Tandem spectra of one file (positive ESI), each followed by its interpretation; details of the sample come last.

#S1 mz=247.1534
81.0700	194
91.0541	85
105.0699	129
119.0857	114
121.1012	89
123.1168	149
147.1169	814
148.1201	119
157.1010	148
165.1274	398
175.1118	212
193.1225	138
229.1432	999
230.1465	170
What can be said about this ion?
Ion C12H23O5+, likely [M+H]+ of C12H22O5; structure open. Estimated probability 0.99. RT 2.9 min.
Peaks: 81.0700 C6H9+ (C6H14O5 lost) | 91.0541 C7H7+ (C5H16O5 lost) | 105.0699 C8H9+ (C4H14O5 lost) | 119.0857 C9H11+ (C3H12O5 lost) | 121.1012 C9H13+ (C3H10O5 lost) | 123.1168 C9H15+ (C3H8O5 lost) | 147.1169 C11H15+ (CH8O5 lost) | 157.1010 C12H13+ (H10O5 lost) | 165.1274 C11H17O+ (CH6O4 lost) | 175.1118 C12H15O+ (H8O4 lost) | 193.1225 C12H17O2+ (3 H2O lost) | 229.1432 C12H21O4+ (H2O lost)
Chance of each structure for C12H22O5 [M+H]+: 3-hydroxydodecanedioic acid, O=C(O)CCCCCCCCC(O)CC(=O)O (43%) | 6-hydroxydodecanedioic acid, O=C(O)CCCCCC(O)CCCCC(=O)O (8%) | 5-hydroxydodecanedioic acid, O=C(O)CCCCCCC(O)CCCC(=O)O (5%) | not listed (44%)

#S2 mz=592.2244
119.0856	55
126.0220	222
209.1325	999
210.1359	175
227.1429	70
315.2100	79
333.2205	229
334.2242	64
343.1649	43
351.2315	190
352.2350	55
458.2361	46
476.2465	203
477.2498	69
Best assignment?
The ion is C26H42NO10S2+. Estimated probability 0.90. RT 2.9 min.
Peaks: 119.0856 C9H11+ | 126.0220 C2H8NO3S+ | 209.1325 C16H17+ | 227.1429 C16H19O+ | 315.2100 C24H27+ | 333.2205 C24H29O+ | 351.2315 C24H31O2+

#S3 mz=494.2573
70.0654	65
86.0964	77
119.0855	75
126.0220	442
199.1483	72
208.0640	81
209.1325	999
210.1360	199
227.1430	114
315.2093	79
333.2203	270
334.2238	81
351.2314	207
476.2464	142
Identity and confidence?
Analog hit: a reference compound | CC(CCC(=O)NCCS(=O)(=O)O)C1CCC2C3C=CC4CC(=O)CCC4(C)C3CC(O)C12C | [M+H]+ | delta -2.0157 | -H2. That gives C26H39NO6S ([M+H]+). Treat the relationship as a lead only. RT 2.9 min.
Peaks: 70.0654 C4H8N+ | 86.0964 C5H12N+ | 119.0855 C9H11+ | 126.0220 C2H8NO3S+ | 199.1483 C15H19+ | 208.0640 C7H14NO4S+ | 209.1325 C16H17+ | 227.1430 C16H19O+ | 315.2093 C24H27+ (C2H13NO6S lost) | 333.2203 C24H29O+ (C2H11NO5S lost) | 351.2314 C24H31O2+ (C2H9NO4S lost) | 476.2464 C26H38NO5S+ (H2O lost)

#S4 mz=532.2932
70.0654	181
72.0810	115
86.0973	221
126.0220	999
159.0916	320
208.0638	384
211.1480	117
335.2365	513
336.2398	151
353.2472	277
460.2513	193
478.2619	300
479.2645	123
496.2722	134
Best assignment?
Ion C26H46NO8S+, likely [M+H]+ of C26H45NO8S; structure open. Estimated probability 0.94. RT 3.0 min.
Peaks: 70.0654 C4H8N+ | 72.0810 C4H10N+ | 86.0973 C5H12N+ | 126.0220 C2H8NO3S+ | 208.0638 C7H14NO4S+ | 211.1480 C16H19+ | 335.2365 C24H31O+ (C2H15NO7S lost) | 353.2472 C24H33O2+ (C2H13NO6S lost) | 460.2513 C26H38NO4S+ (H8O4 lost) | 478.2619 C26H40NO5S+ (3 H2O lost) | 496.2722 C26H42NO6S+ (2 H2O lost)
Chance of each structure for C26H45NO8S [M+H]+: CC(CCC(=O)NCCS(=O)(=O)O)C1CCC2(O)C3C(O)CC4CC(O)CC(O)C4(C)C3CCC12C (4%) | CC(CCC(=O)NCCS(=O)(=O)O)C1CCC2C3C(O)C(O)C4CC(O)CCC4(C)C3CC(O)C12C (in silico) (3%) | CC(CCC(=O)NCCS(=O)(=O)O)C1C(O)CC2C3C(O)C(O)C4CC(O)CCC4(C)C3CCC21C (in silico) (3%) | not listed (90%)

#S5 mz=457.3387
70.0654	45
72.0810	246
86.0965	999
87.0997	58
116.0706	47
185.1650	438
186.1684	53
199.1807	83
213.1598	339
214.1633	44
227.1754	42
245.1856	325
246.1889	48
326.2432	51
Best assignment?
Ion C23H45N4O5+, likely [M+H]+ of C23H44N4O5; structure open. Estimated probability 1.00. RT 3.0 min.
Peaks: 70.0654 C4H8N+ | 72.0810 C4H10N+ | 86.0965 C5H12N+ | 116.0706 C5H10NO2+ | 185.1650 C10H21N2O+ | 199.1807 C11H23N2O+ | 213.1598 C11H21N2O2+ | 227.1754 C12H23N2O2+ | 245.1856 C12H25N2O3+ | 326.2432 C17H32N3O3+ (C6H13NO2 lost)

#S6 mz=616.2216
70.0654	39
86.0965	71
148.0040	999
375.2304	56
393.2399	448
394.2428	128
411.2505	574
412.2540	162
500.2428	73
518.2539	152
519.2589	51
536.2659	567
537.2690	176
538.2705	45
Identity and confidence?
Ion C26H43NNaO10S2+, likely [M+Na]+ of C26H43NO10S2; structure open. Estimated probability 0.99. RT 3.0 min.
Peaks: 86.0965 C5H12N+ | 411.2505 C24H36NaO4+ | 518.2539 C26H41NNaO6S+ (H2O4S lost) | 536.2659 C26H43NNaO7S+ (SO3 lost)
Chance of each structure for C26H43NO10S2 [M+Na]+: CC(CCC(=O)NCCS(=O)(=O)O)C1CCC2C3C(=O)CC4CC(OS(=O)(=O)O)CCC4(C)C3CC(O)C12C (in silico) (7%) | CC(CCC(=O)NCCS(=O)(=O)O)C1CCC2C3C(OS(=O)(=O)O)CC4CC(=O)CCC4(C)C3CC(O)C12C (in silico) (4%) | not listed (89%)

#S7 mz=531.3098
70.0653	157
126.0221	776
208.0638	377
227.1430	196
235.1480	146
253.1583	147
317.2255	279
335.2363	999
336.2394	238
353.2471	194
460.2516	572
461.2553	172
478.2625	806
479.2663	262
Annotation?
Ion C26H47N2O7S+, likely [M+NH4]+ of C26H43NO7S; structure open. Class: Steroids and steroid derivatives. Estimated probability 0.95. RT 3.0 min.
Peaks: 70.0653 C4H8N+ | 126.0221 C2H8NO3S+ | 208.0638 C7H14NO4S+ | 227.1430 C16H19O+ | 460.2516 C26H38NO4S+ (H9NO3 lost) | 478.2625 C26H40NO5S+ (2 H2O + NH3 lost)
Chance of each structure for C26H43NO7S [M+NH4]+: 7-oxo-taurodeoxycholate, CC(CCC(=O)NCCS(=O)(=O)O)C1CCC2C3C(=O)CC4CC(O)CCC4(C)C3CC(O)C12C (44%) | not listed (56%)

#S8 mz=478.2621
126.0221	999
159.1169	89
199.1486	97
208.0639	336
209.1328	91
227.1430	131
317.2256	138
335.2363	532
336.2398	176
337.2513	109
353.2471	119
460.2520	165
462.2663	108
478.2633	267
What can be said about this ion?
The ion is C26H40NO5S+. Class: Steroids and steroid derivatives. Estimated probability 1.00. RT 3.0 min.
Peaks: 126.0221 C2H8NO3S+ | 159.1169 C12H15+ | 199.1486 C15H19+ | 208.0639 C7H14NO4S+ | 209.1328 C16H17+ | 227.1430 C16H19O+ | 317.2256 C24H29+ (C2H11NO5S lost) | 335.2363 C24H31O+ (C2H9NO4S lost) | 337.2513 C24H33O+ (C2H7NO4S lost) | 353.2471 C24H33O2+ (C2H7NO3S lost) | 460.2520 C26H38NO4S+ (H2O lost) | 478.2633 C26H40NO5S+ (precursor)

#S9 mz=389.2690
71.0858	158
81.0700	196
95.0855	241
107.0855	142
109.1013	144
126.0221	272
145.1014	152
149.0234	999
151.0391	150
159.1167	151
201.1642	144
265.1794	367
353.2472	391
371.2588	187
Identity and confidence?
The ion is C24H37O4+. Estimated probability 0.99. RT 3.1 min.
Peaks: 71.0858 C5H11+ | 81.0700 C6H9+ | 95.0855 C7H11+ | 107.0855 C8H11+ | 109.1013 C8H13+ | 145.1014 C11H13+ | 149.0234 C8H5O3+ | 151.0391 C8H7O3+ | 159.1167 C12H15+ | 201.1642 C15H21+ (C9H16O4 lost) | 265.1794 C16H25O3+ (C8H12O lost) | 353.2472 C24H33O2+ (2 H2O lost) | 371.2588 C24H35O3+ (H2O lost)

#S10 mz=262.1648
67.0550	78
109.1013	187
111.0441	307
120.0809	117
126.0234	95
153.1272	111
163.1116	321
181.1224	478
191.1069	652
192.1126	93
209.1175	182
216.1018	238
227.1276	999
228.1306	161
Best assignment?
Ion C12H24NO5+, likely [M+NH4]+ of C12H20O5; structure open. Estimated probability 0.98. RT 3.1 min.
Peaks: 67.0550 C5H7+ (C7H17NO5 lost) | 109.1013 C8H13+ (C4H11NO5 lost) | 111.0441 C6H7O2+ (C6H17NO3 lost) | 153.1272 C10H17O+ (C2H7NO4 lost) | 163.1116 C11H15O+ (CH9NO4 lost) | 181.1224 C11H17O2+ (CH7NO3 lost) | 191.1069 C12H15O2+ (H9NO3 lost) | 209.1175 C12H17O3+ (2 H2O + NH3 lost) | 227.1276 C12H19O4+ (H2O + NH3 lost)
Chance of each structure for C12H20O5 [M+NH4]+: 4-Oxododecanedioic acid, O=C(O)CCCCCCCC(=O)CCC(=O)O (30%) | 6-Oxododecanedioic acid, O=C(O)CCCCCC(=O)CCCCC(=O)O (4%) | not listed (66%)

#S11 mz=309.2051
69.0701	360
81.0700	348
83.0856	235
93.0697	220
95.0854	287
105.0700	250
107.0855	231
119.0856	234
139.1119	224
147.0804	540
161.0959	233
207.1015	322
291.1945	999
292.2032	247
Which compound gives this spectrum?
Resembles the [M+H-2H2O]+ spectrum of FA 18:2;O3 (m/z 293.2111); the precursor differs by +O. That gives C18H29O4+. Treat the relationship as a lead only. RT 3.1 min.
Peaks: 69.0701 C5H9+ | 81.0700 C6H9+ | 83.0856 C6H11+ | 93.0697 C7H9+ | 95.0854 C7H11+ | 105.0700 C8H9+ | 107.0855 C8H11+ | 119.0856 C9H11+ (C9H18O4 lost) | 139.1119 C9H15O+ (C9H14O3 lost) | 147.0804 C10H11O+ (C8H18O3 lost) | 161.0959 C11H13O+ (C7H16O3 lost) | 291.1945 C18H27O3+ (H2O lost)

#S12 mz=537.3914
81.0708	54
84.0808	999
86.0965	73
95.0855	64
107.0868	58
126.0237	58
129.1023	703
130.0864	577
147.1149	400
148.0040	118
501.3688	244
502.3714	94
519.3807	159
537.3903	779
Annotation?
Ion C30H53N2O6+, likely [M+H]+ of C30H52N2O6; structure open. Estimated probability 0.98. RT 3.1 min.
Peaks: 81.0708 C6H9+ | 84.0808 C5H10N+ | 86.0965 C5H12N+ | 95.0855 C7H11+ | 107.0868 C8H11+ | 129.1023 C6H13N2O+ | 130.0864 C6H12NO2+ | 501.3688 C30H49N2O4+ (2 H2O lost) | 519.3807 C30H51N2O5+ (H2O lost) | 537.3903 C30H53N2O6+ (precursor)
Chance of each structure for C30H52N2O6 [M+H]+: Lys-bMCA, CC(CCC(=O)NC(CCCCN)C(=O)O)C1CCC2C3C(O)C(O)C4CC(O)CCC4(C)C3CCC12C (in silico) (7%) | Lys-CA, CC(CCC(=O)NC(CCCCN)C(=O)O)C1CCC2C3C(O)CC4CC(O)CCC4(C)C3CC(O)C12C (5%) | not listed (88%)

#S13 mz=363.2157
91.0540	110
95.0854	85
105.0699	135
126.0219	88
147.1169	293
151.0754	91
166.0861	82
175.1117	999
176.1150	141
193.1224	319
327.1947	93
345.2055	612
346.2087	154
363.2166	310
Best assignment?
The ion is C21H31O5+. Estimated probability 1.00. RT 3.2 min.
Peaks: 91.0540 C7H7+ | 95.0854 C7H11+ | 105.0699 C8H9+ | 147.1169 C11H15+ | 151.0754 C9H11O2+ | 175.1117 C12H15O+ (C9H16O4 lost) | 193.1224 C12H17O2+ (C9H14O3 lost) | 327.1947 C21H27O3+ (2 H2O lost) | 345.2055 C21H29O4+ (H2O lost) | 363.2166 C21H31O5+ (precursor)

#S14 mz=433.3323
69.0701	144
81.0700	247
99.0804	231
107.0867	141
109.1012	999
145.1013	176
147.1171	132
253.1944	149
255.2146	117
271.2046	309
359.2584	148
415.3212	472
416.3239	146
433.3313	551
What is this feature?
The ion is C27H45O4+. Estimated probability 1.00. RT 3.2 min.
Peaks: 69.0701 C5H9+ | 81.0700 C6H9+ | 99.0804 C6H11O+ | 107.0867 C8H11+ | 109.1012 C8H13+ | 145.1013 C11H13+ | 147.1171 C11H15+ | 271.2046 C19H27O+ (C8H18O3 lost) | 359.2584 C23H35O3+ (C4H10O lost) | 415.3212 C27H43O3+ (H2O lost) | 433.3313 C27H45O4+ (precursor)

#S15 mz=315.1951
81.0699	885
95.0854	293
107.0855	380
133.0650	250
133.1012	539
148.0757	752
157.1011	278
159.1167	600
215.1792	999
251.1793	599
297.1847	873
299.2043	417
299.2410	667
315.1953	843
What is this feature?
The ion is C20H27O3+. Estimated probability 1.00. RT 3.2 min.
Peaks: 81.0699 C6H9+ | 95.0854 C7H11+ | 107.0855 C8H11+ | 133.0650 C9H9O+ (C11H18O2 lost) | 133.1012 C10H13+ (C10H14O3 lost) | 157.1011 C12H13+ (C8H14O3 lost) | 159.1167 C12H15+ (C8H12O3 lost) | 215.1792 C16H23+ (C4H4O3 lost) | 251.1793 C19H23+ (CH2O2 + H2O lost) | 297.1847 C20H25O2+ (H2O lost) | 315.1953 C20H27O3+ (precursor)

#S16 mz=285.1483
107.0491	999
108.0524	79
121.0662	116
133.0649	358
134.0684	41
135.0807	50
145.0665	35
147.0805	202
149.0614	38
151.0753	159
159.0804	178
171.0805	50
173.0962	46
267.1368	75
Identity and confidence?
Neutral formula C18H22O4 ([M+H-H2O]+); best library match Enterodiol, SMILES OCC(Cc1cccc(O)c1)C(CO)Cc1cccc(O)c1. RT 3.2 min.
Peaks: 107.0491 C7H7O+ (*Cc1cccc(O)c1) | 133.0649 C9H9O+ (C9H12O2 lost) | 135.0807 C9H11O+ (C9H10O2 lost) | 147.0805 C10H11O+ (C8H10O2 lost) | 159.0804 C11H11O+ (C7H10O2 lost) | 173.0962 C12H13O+ (C6H8O2 lost) | 267.1368 C18H19O2+ (H2O lost)

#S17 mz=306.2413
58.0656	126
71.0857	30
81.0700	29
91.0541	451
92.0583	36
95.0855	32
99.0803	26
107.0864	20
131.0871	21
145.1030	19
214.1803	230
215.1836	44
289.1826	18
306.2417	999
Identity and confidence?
Ion C19H32NO2+, likely [M]+ of C19H32NO2; structure open. Estimated probability 0.94. RT 3.3 min.
Peaks: 58.0656 C3H8N+ | 71.0857 C5H11+ | 81.0700 C6H9+ | 91.0541 C7H7+ | 95.0855 C7H11+ | 99.0803 C6H11O+ | 107.0864 C8H11+ (C11H21NO2 lost) | 214.1803 C12H24NO2+ (C7H8 lost) | 306.2417 C19H32NO2+ (precursor)
Chance of each structure for C19H32NO2 [M]+: C[N+](C)(CCCCCCCCCC(=O)O)Cc1ccccc1 (in silico) (21%) | not listed (79%)

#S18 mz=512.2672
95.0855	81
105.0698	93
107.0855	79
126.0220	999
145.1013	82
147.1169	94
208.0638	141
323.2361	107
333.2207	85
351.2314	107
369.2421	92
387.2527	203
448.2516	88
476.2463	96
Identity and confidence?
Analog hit: taurohyocholic acid | CC(CCC(=O)NCCS(=O)(=O)O)C1CCC2C3C(O)C(O)C4CC(O)CCC4(C)C3CCC12C | [M+H-2H2O]+ | delta +31.9898 | +O2. That gives C26H42NO7S+. Probably two more oxygens; the site is not known. The scaffold is a hypothesis. RT 3.4 min.
Peaks: 95.0855 C7H11+ | 105.0698 C8H9+ | 107.0855 C8H11+ | 126.0220 C2H8NO3S+ | 145.1013 C11H13+ | 147.1169 C11H15+ | 208.0638 C7H14NO4S+ | 351.2314 C24H31O2+ (C2H11NO5S lost) | 369.2421 C24H33O3+ (C2H9NO4S lost) | 387.2527 C24H35O4+ (C2H7NO3S lost)

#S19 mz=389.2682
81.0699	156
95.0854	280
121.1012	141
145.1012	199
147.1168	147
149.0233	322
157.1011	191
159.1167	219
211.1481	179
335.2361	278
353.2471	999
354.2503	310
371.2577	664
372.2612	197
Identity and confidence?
The ion is C24H37O4+. Estimated probability 1.00. RT 3.4 min.
Peaks: 81.0699 C6H9+ | 95.0854 C7H11+ | 121.1012 C9H13+ | 145.1012 C11H13+ | 147.1168 C11H15+ | 149.0233 C8H5O3+ | 157.1011 C12H13+ | 159.1167 C12H15+ | 211.1481 C16H19+ (C8H18O4 lost) | 335.2361 C24H31O+ (3 H2O lost) | 353.2471 C24H33O2+ (2 H2O lost) | 371.2577 C24H35O3+ (H2O lost)

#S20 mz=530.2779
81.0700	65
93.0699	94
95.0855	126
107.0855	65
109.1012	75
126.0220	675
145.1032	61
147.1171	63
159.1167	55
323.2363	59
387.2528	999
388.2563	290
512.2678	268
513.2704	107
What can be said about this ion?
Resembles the [M+H]+ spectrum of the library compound (CC(CCC(=O)NCCS(=O)(=O)O)C1CCC2C3C=CC4CC(=O)CCC4(C)C3CC(O)C12C, m/z 496.2727); the precursor differs by +H2O2. So [M+H]+ of C26H43NO8S. Treat the relationship as a lead only. RT 3.4 min.
Peaks: 81.0700 C6H9+ | 93.0699 C7H9+ | 95.0855 C7H11+ | 107.0855 C8H11+ | 109.1012 C8H13+ | 126.0220 C2H8NO3S+ | 147.1171 C11H15+ | 159.1167 C12H15+ | 387.2528 C24H35O4+ (C2H9NO4S lost) | 512.2678 C26H42NO7S+ (H2O lost)

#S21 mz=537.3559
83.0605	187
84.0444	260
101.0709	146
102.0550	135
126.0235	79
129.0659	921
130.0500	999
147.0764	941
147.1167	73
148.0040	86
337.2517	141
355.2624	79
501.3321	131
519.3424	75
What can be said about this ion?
Gln-CA, C29H48N2O7, [M+H]+, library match (level 2). SMILES CC(CCC(=O)NC(CCC(N)=O)C(=O)O)C1CCC2C3C(O)CC4CC(O)CCC4(C)C3CC(O)C12C Could also be Gln-aMCA (CC(CCC(=O)NC(CCC(N)=O)C(=O)O)C1CCC2C3C(O)C(O)C4CC(O)CCC4(C)C3CCC12C). RT 3.4 min.
Peaks: 83.0605 C4H7N2+ | 84.0444 C4H6NO+ | 101.0709 C4H9N2O+ | 102.0550 C4H8NO2+ | 129.0659 C5H9N2O2+ | 130.0500 C5H8NO3+ | 147.0764 C5H11N2O3+ | 147.1167 C11H15+ | 355.2624 C24H35O2+ (C5H14N2O5 lost) | 501.3321 C29H45N2O5+ (2 H2O lost) | 519.3424 C29H47N2O6+ (H2O lost)

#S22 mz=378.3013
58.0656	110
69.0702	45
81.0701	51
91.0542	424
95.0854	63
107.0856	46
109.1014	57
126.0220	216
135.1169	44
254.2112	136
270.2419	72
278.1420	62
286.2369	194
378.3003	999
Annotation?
The ion is C23H40NO3+. Estimated probability 0.96. RT 3.4 min.
Peaks: 58.0656 C3H8N+ | 69.0702 C5H9+ | 81.0701 C6H9+ | 91.0542 C7H7+ | 95.0854 C7H11+ | 107.0856 C8H11+ | 109.1014 C8H13+ | 135.1169 C10H15+ | 254.2112 C15H28NO2+ (C8H12O lost) | 270.2419 C16H32NO2+ (C7H8O lost) | 286.2369 C16H32NO3+ (C7H8 lost) | 378.3003 C23H40NO3+ (precursor)

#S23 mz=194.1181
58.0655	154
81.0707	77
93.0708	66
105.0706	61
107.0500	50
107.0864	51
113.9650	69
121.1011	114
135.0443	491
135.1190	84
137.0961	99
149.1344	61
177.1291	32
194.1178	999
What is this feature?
The ion is C11H16NO2+. Estimated probability 1.00. RT 3.4 min.
Peaks: 58.0655 C3H8N+ (C8H8O2 lost) | 81.0707 C6H9+ (C5H7NO2 lost) | 93.0708 C7H9+ (C4H7NO2 lost) | 105.0706 C8H9+ (C3H7NO2 lost) | 107.0500 C7H7O+ (C4H9NO lost) | 107.0864 C8H11+ (C3H5NO2 lost) | 121.1011 C9H13+ (C2H3NO2 lost) | 135.0443 C8H7O2+ (C3H9N lost) | 137.0961 C9H13O+ (C2H3NO lost) | 194.1178 C11H16NO2+ (precursor)
Chance of each structure for C11H16NO2 [M]+: (4-carboxyphenyl)methyl-trimethylazanium, C[N+](C)(C)Cc1ccc(C(=O)O)cc1 (30%) | not listed (70%)

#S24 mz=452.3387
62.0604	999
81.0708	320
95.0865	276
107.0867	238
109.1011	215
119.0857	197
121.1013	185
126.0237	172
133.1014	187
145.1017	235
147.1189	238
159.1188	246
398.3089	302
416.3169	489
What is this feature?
Best ion formula, uncertain: C26H46NO5+. Estimated probability 0.52. RT 3.5 min.
Peaks: 62.0604 C2H8NO+ | 81.0708 C6H9+ | 95.0865 C7H11+ | 107.0867 C8H11+ | 109.1011 C8H13+ | 119.0857 C9H11+ | 121.1013 C9H13+ | 133.1014 C10H13+ | 145.1017 C11H13+ | 416.3169 C26H42NO3+ (2 H2O lost)

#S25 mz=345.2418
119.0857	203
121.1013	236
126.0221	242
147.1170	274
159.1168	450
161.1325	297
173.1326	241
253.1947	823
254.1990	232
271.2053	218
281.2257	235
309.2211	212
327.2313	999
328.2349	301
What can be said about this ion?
The ion is C22H33O3+. Estimated probability 1.00. RT 3.5 min.
Peaks: 119.0857 C9H11+ | 121.1013 C9H13+ | 147.1170 C11H15+ (C11H18O3 lost) | 159.1168 C12H15+ (C10H18O3 lost) | 161.1325 C12H17+ (C10H16O3 lost) | 173.1326 C13H17+ (C9H16O3 lost) | 253.1947 C19H25+ (C3H8O3 lost) | 271.2053 C19H27O+ (C3H6O2 lost) | 281.2257 C21H29+ (CH2O2 + H2O lost) | 309.2211 C22H29O+ (2 H2O lost) | 327.2313 C22H31O2+ (H2O lost)
Chance of each structure: Dinorhyocholic acid, CC(C(=O)O)C1CCC2C3C(O)C(O)C4CC(O)CCC4(C)C3CCC12C as [M+H-2H2O]+ (17%) | CC1C(=O)OC2CC3C4CCC5CC6OC6CC5(C)C4CCC3(C)C21 as [M+H]+ (9%) | CC1C(=O)OC2CC3C4CCC5CC(O)C(O)CC5(C)C4CCC3(C)C21 as [M+H-H2O]+ (7%) | CC(C(=O)O)C1CCC2C3CC(=O)C45CC4CCC5(C)C3CCC12C as [M+H]+ (4%) | CC1C(=O)OC2CC3C4CCC5CC(=O)CCC5(C)C4CCC3(C)C21 as [M+H]+ (4%) | not listed (59%)

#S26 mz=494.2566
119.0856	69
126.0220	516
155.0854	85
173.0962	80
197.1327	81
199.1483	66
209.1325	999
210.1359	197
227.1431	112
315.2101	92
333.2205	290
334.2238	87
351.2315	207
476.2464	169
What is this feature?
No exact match. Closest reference: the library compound, CC(CCC(=O)NCCS(=O)(=O)O)C1CCC2C3C=CC4CC(=O)CCC4(C)C3CC(O)C12C ([M+H]+ 496.2727), shifted by -2.0157 (-H2). Formula C26H39NO6S, [M+H]+. Suggests two fewer hydrogens (one more ring or double bond). Treat the relationship as a lead only. RT 3.6 min.
Peaks: 119.0856 C9H11+ | 126.0220 C2H8NO3S+ | 155.0854 C12H11+ | 173.0962 C12H13O+ | 197.1327 C15H17+ | 199.1483 C15H19+ | 209.1325 C16H17+ | 227.1431 C16H19O+ | 315.2101 C24H27+ (C2H13NO6S lost) | 333.2205 C24H29O+ (C2H11NO5S lost) | 351.2315 C24H31O2+ (C2H9NO4S lost) | 476.2464 C26H38NO5S+ (H2O lost)

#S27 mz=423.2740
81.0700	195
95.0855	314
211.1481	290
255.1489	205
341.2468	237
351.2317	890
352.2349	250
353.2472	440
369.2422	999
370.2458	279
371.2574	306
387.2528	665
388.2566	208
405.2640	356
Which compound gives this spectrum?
Ion C24H39O6+, likely [M+H]+ of C24H38O6; structure open. Class: Steroids and steroid derivatives. Estimated probability 0.97. RT 3.6 min.
Peaks: 81.0700 C6H9+ | 95.0855 C7H11+ | 211.1481 C16H19+ | 341.2468 C23H33O2+ (CH6O4 lost) | 351.2317 C24H31O2+ (H8O4 lost) | 369.2422 C24H33O3+ (3 H2O lost) | 387.2528 C24H35O4+ (2 H2O lost) | 405.2640 C24H37O5+ (H2O lost)
Chance of each structure for C24H38O6 [M+H]+: CC(CCC(=O)O)C1CCC2C3C(O)CC4CC(O)CCC4(C)C3C(=O)C(O)C12C (23%) | CC(CCC(=O)O)C1CCC2C3C(=O)C(O)C4CC(O)CCC4(C)C3CC(O)C12C (14%) | CC(CCC(=O)O)C1CCC2C3C(O)CC4CC(O)CCC4(C)C3(O)CC(=O)C12C (4%) | not listed (59%)

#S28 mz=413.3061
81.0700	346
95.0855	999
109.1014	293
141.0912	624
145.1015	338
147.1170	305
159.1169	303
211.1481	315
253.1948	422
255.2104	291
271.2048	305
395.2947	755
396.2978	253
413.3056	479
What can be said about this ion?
The ion is C27H41O3+. Estimated probability 1.00. RT 3.6 min.
Peaks: 81.0700 C6H9+ | 95.0855 C7H11+ | 109.1014 C8H13+ | 141.0912 C8H13O2+ | 145.1015 C11H13+ | 147.1170 C11H15+ | 159.1169 C12H15+ | 211.1481 C16H19+ | 253.1948 C19H25+ (C8H16O3 lost) | 255.2104 C19H27+ (C8H14O3 lost) | 271.2048 C19H27O+ (C8H14O2 lost) | 395.2947 C27H39O2+ (H2O lost) | 413.3056 C27H41O3+ (precursor)

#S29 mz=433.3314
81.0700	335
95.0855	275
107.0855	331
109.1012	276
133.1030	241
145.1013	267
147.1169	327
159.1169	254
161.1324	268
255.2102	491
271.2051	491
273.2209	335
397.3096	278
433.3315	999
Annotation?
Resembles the [M+H]+ spectrum of 24-oxocholesterol (LMST01010133) (CC(C)C(=O)CCC(C)C1CCC2C3CC=C4CC(O)CCC4(C)C3CCC12C, m/z 401.3414); the precursor differs by +O2. Formula C27H44O4, [M+H]+. The formula is firmer than the structure. RT 3.6 min.
Peaks: 81.0700 C6H9+ | 95.0855 C7H11+ | 107.0855 C8H11+ | 109.1012 C8H13+ | 145.1013 C11H13+ | 147.1169 C11H15+ | 159.1169 C12H15+ | 161.1324 C12H17+ | 255.2102 C19H27+ (C8H18O4 lost) | 271.2051 C19H27O+ (C8H18O3 lost) | 273.2209 C19H29O+ (C8H16O3 lost) | 397.3096 C27H41O2+ (2 H2O lost) | 433.3315 C27H45O4+ (precursor)

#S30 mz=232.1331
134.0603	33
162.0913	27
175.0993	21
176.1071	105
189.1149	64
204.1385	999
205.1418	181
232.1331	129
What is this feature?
The ion is C14H18NO2+. Estimated probability 1.00. RT 3.6 min.
Peaks: 176.1071 C11H14NO+ (C3H4O lost) | 204.1385 C13H18NO+ (CO lost) | 232.1331 C14H18NO2+ (precursor)

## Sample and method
Organism or sample type: Mus musculus
Instrument: Q-Exactive
Preparation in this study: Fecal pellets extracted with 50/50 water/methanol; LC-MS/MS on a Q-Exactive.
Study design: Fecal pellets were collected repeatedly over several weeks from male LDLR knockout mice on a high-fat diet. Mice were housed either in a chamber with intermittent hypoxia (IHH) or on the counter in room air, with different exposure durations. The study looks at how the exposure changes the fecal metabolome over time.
This injection: extract: 50/50 water/methanol; medium: high-fat diet; latitude and longitude as deposited: 32.84 N, 117.26 W; time: collection 7; genotype: LDLR knockout; material: feces; cage: 11; treatment: room air control; dose: 4 weeks; setting: On counter
Dataset: Mouse Fecal Metabolites
